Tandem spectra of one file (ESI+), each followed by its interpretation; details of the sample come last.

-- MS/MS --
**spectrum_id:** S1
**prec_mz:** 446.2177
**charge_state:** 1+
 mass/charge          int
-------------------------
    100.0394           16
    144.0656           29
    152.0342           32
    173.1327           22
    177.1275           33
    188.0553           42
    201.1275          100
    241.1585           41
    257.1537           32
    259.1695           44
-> The ion is C24H32NO7+. (p = 0.97). tR 3.2 min.
Fragment ions: 259.1695 = C17H23O2+ (loss of C7H9NO5) | 257.1537 = C17H21O2+ (loss of C7H11NO5) | 241.1585 = C17H21O+ | 201.1275 = C14H17O+ | 188.0553 = C7H10NO5+ | 177.1275 = C12H17O+ | 173.1327 = C13H17+ | 152.0342 = C7H6NO3+ | 144.0656 = C6H10NO3+ | 100.0394 = C4H6NO2+

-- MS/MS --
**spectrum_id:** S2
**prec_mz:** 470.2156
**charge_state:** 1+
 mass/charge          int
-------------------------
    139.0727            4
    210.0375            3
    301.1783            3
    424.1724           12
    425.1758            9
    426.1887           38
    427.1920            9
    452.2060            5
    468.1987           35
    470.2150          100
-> Likely formula C24H33NO7 ([M+Na]+, ion C24H33NNaO7+). (p = 0.93). tR 3.2 min.
Fragment ions: 470.2150 = C24H33NNaO7+ (precursor) | 452.2060 = C24H31NNaO6+ (loss of H2O) | 426.1887 = C22H29NNaO6+ (loss of C2H4O) | 424.1724 = C22H27NNaO6+ (loss of C2H6O) | 301.1783 = C17H26NaO3+ (loss of C7H7NO4) | 210.0375 = C7H9NNaO5+ | 139.0727 = C6H12NaO2+

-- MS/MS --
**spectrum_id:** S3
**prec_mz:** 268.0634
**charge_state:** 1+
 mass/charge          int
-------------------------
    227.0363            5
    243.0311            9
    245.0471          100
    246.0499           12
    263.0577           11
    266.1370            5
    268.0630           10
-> Unassigned. tR 3.1 min.

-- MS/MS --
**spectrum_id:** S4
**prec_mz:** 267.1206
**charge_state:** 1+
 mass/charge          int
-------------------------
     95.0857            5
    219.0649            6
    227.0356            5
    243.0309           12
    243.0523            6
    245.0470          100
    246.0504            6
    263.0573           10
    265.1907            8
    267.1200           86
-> Unknown. tR 3.1 min.

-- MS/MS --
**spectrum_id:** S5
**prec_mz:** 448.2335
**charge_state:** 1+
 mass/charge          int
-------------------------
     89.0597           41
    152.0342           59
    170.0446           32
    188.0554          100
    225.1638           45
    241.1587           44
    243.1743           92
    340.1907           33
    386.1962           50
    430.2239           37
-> Likely formula C24H33NO7 ([M+H]+, ion C24H34NO7+). (p = 0.93). tR 2.9 min.
Fragment ions: 430.2239 = C24H32NO6+ (loss of H2O) | 386.1962 = C22H28NO5+ (loss of C2H6O2) | 340.1907 = C21H26NO3+ (loss of C3H8O4) | 243.1743 = C17H23O+ | 241.1587 = C17H21O+ | 225.1638 = C17H21+ | 188.0554 = C7H10NO5+ | 170.0446 = C7H8NO4+ | 152.0342 = C7H6NO3+

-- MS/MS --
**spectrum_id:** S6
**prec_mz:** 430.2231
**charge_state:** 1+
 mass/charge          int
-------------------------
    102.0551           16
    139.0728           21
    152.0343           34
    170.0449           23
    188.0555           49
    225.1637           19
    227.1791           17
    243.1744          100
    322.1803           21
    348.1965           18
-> Likely formula C24H31NO6 ([M+H]+, ion C24H32NO6+). (p = 0.94). tR 3.1 min.
Fragment ions: 348.1965 = C23H26NO2+ (loss of CH6O4) | 322.1803 = C21H24NO2+ (loss of C3H8O4) | 243.1744 = C17H23O+ (loss of C7H9NO5) | 227.1791 = C17H23+ | 225.1637 = C17H21+ | 188.0555 = C7H10NO5+ | 170.0449 = C7H8NO4+ | 152.0343 = C7H6NO3+ | 102.0551 = C4H8NO2+

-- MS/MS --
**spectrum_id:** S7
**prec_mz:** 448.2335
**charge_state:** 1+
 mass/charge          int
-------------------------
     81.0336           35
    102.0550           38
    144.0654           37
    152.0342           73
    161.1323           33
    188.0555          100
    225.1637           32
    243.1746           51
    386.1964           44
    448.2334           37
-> Likely formula C24H33NO7 ([M+H]+, ion C24H34NO7+). (p = 0.94). tR 3.4 min.
Fragment ions: 448.2334 = C24H34NO7+ (precursor) | 386.1964 = C22H28NO5+ (loss of C2H6O2) | 243.1746 = C17H23O+ | 225.1637 = C17H21+ | 188.0555 = C7H10NO5+ | 152.0342 = C7H6NO3+ | 144.0654 = C6H10NO3+ | 102.0550 = C4H8NO2+ | 81.0336 = C5H5O+

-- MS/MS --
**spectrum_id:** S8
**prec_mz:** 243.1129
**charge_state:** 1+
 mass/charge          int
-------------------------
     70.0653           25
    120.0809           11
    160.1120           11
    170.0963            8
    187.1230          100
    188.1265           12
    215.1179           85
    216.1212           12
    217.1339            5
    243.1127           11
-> The ion is C14H15N2O2+. Likely class: Carboxylic acids and derivatives. (p = 1.00). tR 2.1 min.
Fragment ions: 243.1127 = C14H15N2O2+ (precursor) | 215.1179 = C13H15N2O+ (loss of CO) | 187.1230 = C12H15N2+ (loss of C2O2) | 170.0963 = C12H12N+ (loss of C2H3NO2) | 160.1120 = C11H14N+ (loss of C3HNO2) | 120.0809 = C8H10N+ (loss of C6H5NO2) | 70.0653 = C4H8N+ (loss of C10H7NO2)

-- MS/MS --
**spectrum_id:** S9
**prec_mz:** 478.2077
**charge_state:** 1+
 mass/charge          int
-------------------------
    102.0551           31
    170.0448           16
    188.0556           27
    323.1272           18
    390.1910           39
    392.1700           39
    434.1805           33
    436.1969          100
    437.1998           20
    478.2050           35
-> Likely formula C24H31NO9 ([M+H]+, ion C24H32NO9+). (p = 0.91). tR 3.1 min.
Fragment ions: 478.2050 = C24H32NO9+ (precursor) | 436.1969 = C22H30NO8+ (loss of C2H2O) | 434.1805 = C22H28NO8+ (loss of C2H4O) | 392.1700 = C20H26NO7+ (loss of C4H6O2) | 390.1910 = C21H28NO6+ (loss of C3H4O3) | 188.0556 = C7H10NO5+ | 170.0448 = C7H8NO4+ | 102.0551 = C4H8NO2+

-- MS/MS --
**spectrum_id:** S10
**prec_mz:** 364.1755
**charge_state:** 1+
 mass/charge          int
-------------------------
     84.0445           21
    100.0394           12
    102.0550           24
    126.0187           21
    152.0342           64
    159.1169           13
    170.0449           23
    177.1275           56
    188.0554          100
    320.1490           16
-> The ion is C19H26NO6+. (p = 1.00). tR 3.6 min.
Fragment ions: 320.1490 = C17H22NO5+ (loss of C2H4O) | 188.0554 = C7H10NO5+ (loss of C12H16O) | 177.1275 = C12H17O+ (loss of C7H9NO5) | 170.0449 = C7H8NO4+ (loss of C12H18O2) | 152.0342 = C7H6NO3+ | 126.0187 = C5H4NO3+ | 102.0550 = C4H8NO2+ | 100.0394 = C4H6NO2+ | 84.0445 = C4H6NO+

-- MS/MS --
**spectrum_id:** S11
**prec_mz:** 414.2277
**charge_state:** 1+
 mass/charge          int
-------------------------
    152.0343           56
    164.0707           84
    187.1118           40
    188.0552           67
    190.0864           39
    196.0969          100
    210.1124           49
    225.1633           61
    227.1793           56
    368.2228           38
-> Likely formula C24H31NO5 ([M+H]+, ion C24H32NO5+). (p = 0.81). tR 3.6 min.
Fragment ions: 368.2228 = C23H30NO3+ (loss of CH2O2) | 227.1793 = C17H23+ (loss of C7H9NO5) | 225.1633 = C17H21+ (loss of C7H11NO5) | 210.1124 = C11H16NO3+ | 196.0969 = C10H14NO3+ | 190.0864 = C11H12NO2+ | 188.0552 = C7H10NO5+ | 187.1118 = C13H15O+ | 164.0707 = C9H10NO2+ | 152.0343 = C7H6NO3+

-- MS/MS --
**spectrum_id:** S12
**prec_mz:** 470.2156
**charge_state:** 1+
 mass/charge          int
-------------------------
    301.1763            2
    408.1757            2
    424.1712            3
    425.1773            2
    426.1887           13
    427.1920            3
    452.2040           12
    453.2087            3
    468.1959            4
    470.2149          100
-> Likely formula C24H33NO7 ([M+Na]+, ion C24H33NNaO7+). (p = 0.92). tR 3.0 min.
Fragment ions: 470.2149 = C24H33NNaO7+ (precursor) | 452.2040 = C24H31NNaO6+ (loss of H2O) | 426.1887 = C22H29NNaO6+ (loss of C2H4O)

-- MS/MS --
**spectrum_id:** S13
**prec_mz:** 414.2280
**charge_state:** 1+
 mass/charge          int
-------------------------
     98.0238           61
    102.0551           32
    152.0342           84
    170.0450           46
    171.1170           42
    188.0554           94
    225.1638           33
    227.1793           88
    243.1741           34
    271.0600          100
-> Likely formula C24H31NO5 ([M+H]+, ion C24H32NO5+). (p = 0.82). tR 3.4 min.
Fragment ions: 271.0600 = C15H11O5+ (loss of C9H21N) | 243.1741 = C17H23O+ (loss of C7H9NO4) | 227.1793 = C17H23+ (loss of C7H9NO5) | 225.1638 = C17H21+ (loss of C7H11NO5) | 188.0554 = C7H10NO5+ | 171.1170 = C13H15+ | 170.0450 = C7H8NO4+ | 152.0342 = C7H6NO3+ | 102.0551 = C4H8NO2+ | 98.0238 = C4H4NO2+

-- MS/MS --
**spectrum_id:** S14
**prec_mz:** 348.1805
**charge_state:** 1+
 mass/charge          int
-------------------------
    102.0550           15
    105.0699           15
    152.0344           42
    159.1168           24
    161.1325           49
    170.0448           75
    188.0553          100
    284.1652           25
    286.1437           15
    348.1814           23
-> Likely formula C19H25NO5 ([M+H]+, ion C19H26NO5+). (p = 0.92). tR 3.0 min.
Fragment ions: 348.1814 = C19H26NO5+ (precursor) | 286.1437 = C17H20NO3+ (loss of C2H6O2) | 284.1652 = C18H22NO2+ (loss of CH2O2 + H2O) | 188.0553 = C7H10NO5+ (loss of C12H16) | 170.0448 = C7H8NO4+ (loss of C12H18O) | 152.0344 = C7H6NO3+ (loss of C12H20O2) | 105.0699 = C8H9+ | 102.0550 = C4H8NO2+

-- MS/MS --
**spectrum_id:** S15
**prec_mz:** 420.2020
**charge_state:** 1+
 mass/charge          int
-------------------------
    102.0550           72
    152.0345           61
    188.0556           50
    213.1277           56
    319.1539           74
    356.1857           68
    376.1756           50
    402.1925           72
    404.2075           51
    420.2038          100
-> The ion is C22H30NO7+. (p = 1.00). tR 3.4 min.
Fragment ions: 420.2038 = C22H30NO7+ (precursor) | 402.1925 = C22H28NO6+ (loss of H2O) | 376.1756 = C20H26NO6+ (loss of C2H4O) | 356.1857 = C21H26NO4+ (loss of CH2O2 + H2O) | 319.1539 = C18H23O5+ (loss of C4H7NO2) | 213.1277 = C15H17O+ | 188.0556 = C7H10NO5+ | 152.0345 = C7H6NO3+ | 102.0550 = C4H8NO2+

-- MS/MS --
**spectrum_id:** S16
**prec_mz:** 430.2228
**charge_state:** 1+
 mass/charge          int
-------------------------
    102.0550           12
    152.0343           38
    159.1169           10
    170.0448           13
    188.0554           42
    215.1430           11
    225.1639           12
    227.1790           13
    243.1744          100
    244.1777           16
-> Likely formula C24H31NO6 ([M+H]+, ion C24H32NO6+). (p = 0.95). tR 3.3 min.
Fragment ions: 243.1744 = C17H23O+ (loss of C7H9NO5) | 227.1790 = C17H23+ | 225.1639 = C17H21+ | 215.1430 = C15H19O+ | 188.0554 = C7H10NO5+ | 170.0448 = C7H8NO4+ | 152.0343 = C7H6NO3+ | 102.0550 = C4H8NO2+

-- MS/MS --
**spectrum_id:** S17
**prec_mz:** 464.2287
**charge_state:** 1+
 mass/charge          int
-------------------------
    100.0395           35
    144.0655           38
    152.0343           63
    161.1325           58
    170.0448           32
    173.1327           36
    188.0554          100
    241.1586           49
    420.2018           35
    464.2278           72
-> Likely formula C24H33NO8 ([M+H]+, ion C24H34NO8+). (p = 0.93). tR 3.1 min.
Fragment ions: 464.2278 = C24H34NO8+ (precursor) | 420.2018 = C22H30NO7+ (loss of C2H4O) | 241.1586 = C17H21O+ | 188.0554 = C7H10NO5+ | 173.1327 = C13H17+ | 170.0448 = C7H8NO4+ | 152.0343 = C7H6NO3+ | 144.0655 = C6H10NO3+ | 100.0395 = C4H6NO2+

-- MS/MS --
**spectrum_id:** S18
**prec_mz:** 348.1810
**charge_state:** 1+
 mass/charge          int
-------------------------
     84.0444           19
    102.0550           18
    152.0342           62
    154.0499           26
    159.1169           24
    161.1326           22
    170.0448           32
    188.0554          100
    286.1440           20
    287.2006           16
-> Likely formula C19H25NO5 ([M+H]+, ion C19H26NO5+). (p = 0.92). tR 2.8 min.
Fragment ions: 286.1440 = C17H20NO3+ (loss of C2H6O2) | 188.0554 = C7H10NO5+ (loss of C12H16) | 170.0448 = C7H8NO4+ (loss of C12H18O) | 154.0499 = C7H8NO3+ (loss of C12H18O2) | 152.0342 = C7H6NO3+ (loss of C12H20O2) | 102.0550 = C4H8NO2+ | 84.0444 = C4H6NO+

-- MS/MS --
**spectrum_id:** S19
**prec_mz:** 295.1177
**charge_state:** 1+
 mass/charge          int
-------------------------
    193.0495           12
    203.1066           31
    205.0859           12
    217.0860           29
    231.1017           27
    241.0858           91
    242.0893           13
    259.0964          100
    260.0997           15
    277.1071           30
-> Likely formula C15H18O6 ([M+H]+, ion C15H19O6+). (p = 0.99). tR 3.0 min.
Fragment ions: 277.1071 = C15H17O5+ (loss of H2O) | 259.0964 = C15H15O4+ (loss of 2 H2O) | 241.0858 = C15H13O3+ (loss of 3 H2O) | 231.1017 = C14H15O3+ (loss of CH2O2 + H2O) | 217.0860 = C13H13O3+ (loss of C2H6O3) | 205.0859 = C12H13O3+ (loss of C3H6O3) | 203.1066 = C13H15O2+ (loss of C2H4O4) | 193.0495 = C10H9O4+ (loss of C5H10O2)
Candidates for C15H18O6 [M+H]+, with the chance of each: 0.29 COc1cc(O)c2c(c1)C1CC(O)C(O)CC1(C)OC2=O | 0.03 Scytalol A, COc1cc(O)c2c(c1)C(O)C1CC(C)(O)OCC1C2=O | 0.68 something else

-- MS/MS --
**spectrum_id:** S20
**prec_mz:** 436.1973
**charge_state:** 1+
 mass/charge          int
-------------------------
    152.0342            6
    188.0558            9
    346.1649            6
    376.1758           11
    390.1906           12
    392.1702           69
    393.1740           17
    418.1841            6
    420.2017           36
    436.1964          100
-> The ion is C22H30NO8+. (p = 0.96). tR 3.1 min.
Fragment ions: 436.1964 = C22H30NO8+ (precursor) | 392.1702 = C20H26NO7+ (loss of C2H4O) | 390.1906 = C21H28NO6+ (loss of CH2O2) | 376.1758 = C20H26NO6+ (loss of C2H4O2) | 346.1649 = C19H24NO5+ (loss of C3H6O3) | 188.0558 = C7H10NO5+ | 152.0342 = C7H6NO3+

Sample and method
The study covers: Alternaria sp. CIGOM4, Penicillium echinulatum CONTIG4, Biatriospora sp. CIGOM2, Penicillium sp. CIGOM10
Acquired on: Q Exactive Plus
Extract: methanol-chloroform 1:1, defatted with hexane
Material: fungal solid rice culture extract
Study: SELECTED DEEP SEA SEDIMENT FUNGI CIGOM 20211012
Tags: marine fungi, deep-sea sediments, metabolomics
